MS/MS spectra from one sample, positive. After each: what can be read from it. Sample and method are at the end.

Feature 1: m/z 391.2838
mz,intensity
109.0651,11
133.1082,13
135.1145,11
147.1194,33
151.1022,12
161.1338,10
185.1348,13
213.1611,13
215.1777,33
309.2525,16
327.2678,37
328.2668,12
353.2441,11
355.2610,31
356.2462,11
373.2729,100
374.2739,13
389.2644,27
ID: Ion formula C24H39O4+; adduct and structure open. Likely class: Steroids and steroid derivatives. Retention 286 s.
Peaks: 109.0651 C7H9O+ | 215.1777 C16H23+ loss of C8H16O4 | 327.2678 C23H35O+ loss of CH2O2 + H2O | 355.2610 C24H35O2+ loss of 2 H2O | 373.2729 C24H37O3+ loss of H2O

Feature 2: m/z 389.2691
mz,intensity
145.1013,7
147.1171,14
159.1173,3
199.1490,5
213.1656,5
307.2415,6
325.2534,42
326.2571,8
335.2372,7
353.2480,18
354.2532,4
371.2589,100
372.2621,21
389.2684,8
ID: Ion formula C24H37O4+; adduct and structure open. Likely class: Steroids and steroid derivatives. Retention 307 s.
Peaks: 145.1013 C11H13+ | 147.1171 C11H15+ | 307.2415 C23H31+ loss of CH6O4 | 325.2534 C23H33O+ loss of CH2O2 + H2O | 335.2372 C24H31O+ loss of 3 H2O | 353.2480 C24H33O2+ loss of 2 H2O | 371.2589 C24H35O3+ loss of H2O | 389.2684 C24H37O4+ precursor

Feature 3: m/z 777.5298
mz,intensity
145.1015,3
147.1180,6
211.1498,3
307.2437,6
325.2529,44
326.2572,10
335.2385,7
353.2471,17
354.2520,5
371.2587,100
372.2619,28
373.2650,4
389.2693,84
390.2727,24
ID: Ion formula C48H73O8+; adduct and structure open. Likely class: Steroids and steroid derivatives. Retention 307 s.
Peaks: 325.2529 C23H33O+ | 353.2471 C24H33O2+ | 371.2587 C24H35O3+ | 389.2693 C24H37O4+

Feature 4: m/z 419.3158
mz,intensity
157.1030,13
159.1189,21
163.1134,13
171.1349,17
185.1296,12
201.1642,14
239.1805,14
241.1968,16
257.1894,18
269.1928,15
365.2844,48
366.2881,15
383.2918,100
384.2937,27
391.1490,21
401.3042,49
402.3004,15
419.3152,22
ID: Ion formula C26H43O4+; adduct and structure open. Retention 295 s.
Peaks: 201.1642 C15H21+ | 257.1894 C18H25O+ loss of C8H18O3 | 365.2844 C26H37O+ loss of 3 H2O | 383.2918 C26H39O2+ loss of 2 H2O | 401.3042 C26H41O3+ loss of H2O | 419.3152 C26H43O4+ precursor
Candidates for C26H42O4 [M+H]+, with the chance of each: CCC1C(=O)C2C3CCC(C(C)CCC(=O)O)C3(C)CCC2C2(C)CCC(O)CC12: 15% | CC=C1C(O)C2C(CCC3(C)C(C(C)CCC(=O)O)CCC23)C2(C)CCC(O)CC12: 5% | other: 80%

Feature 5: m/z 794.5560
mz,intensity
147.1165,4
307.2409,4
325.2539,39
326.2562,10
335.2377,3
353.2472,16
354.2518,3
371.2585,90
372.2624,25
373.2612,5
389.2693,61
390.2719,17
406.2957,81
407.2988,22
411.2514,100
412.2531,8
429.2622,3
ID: Ion formula C48H76NO8+; adduct and structure open. This ion alone may not settle the call. Retention 307 s.
Peaks: 147.1165 C11H15+ | 307.2409 C23H31+ | 325.2539 C23H33O+ | 353.2472 C24H33O2+ | 371.2585 C24H35O3+ | 389.2693 C24H37O4+ | 406.2957 C24H40NO4+ | 411.2514 C26H35O4+

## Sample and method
Source: Homo sapiens
Mass spectrometer: maXis
Preparation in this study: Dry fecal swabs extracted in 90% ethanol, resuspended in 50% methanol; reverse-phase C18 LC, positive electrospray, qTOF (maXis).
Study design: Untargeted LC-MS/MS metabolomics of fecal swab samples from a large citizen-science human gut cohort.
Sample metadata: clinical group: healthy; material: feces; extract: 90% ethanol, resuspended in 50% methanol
Data set: AmericanGut3K dataset
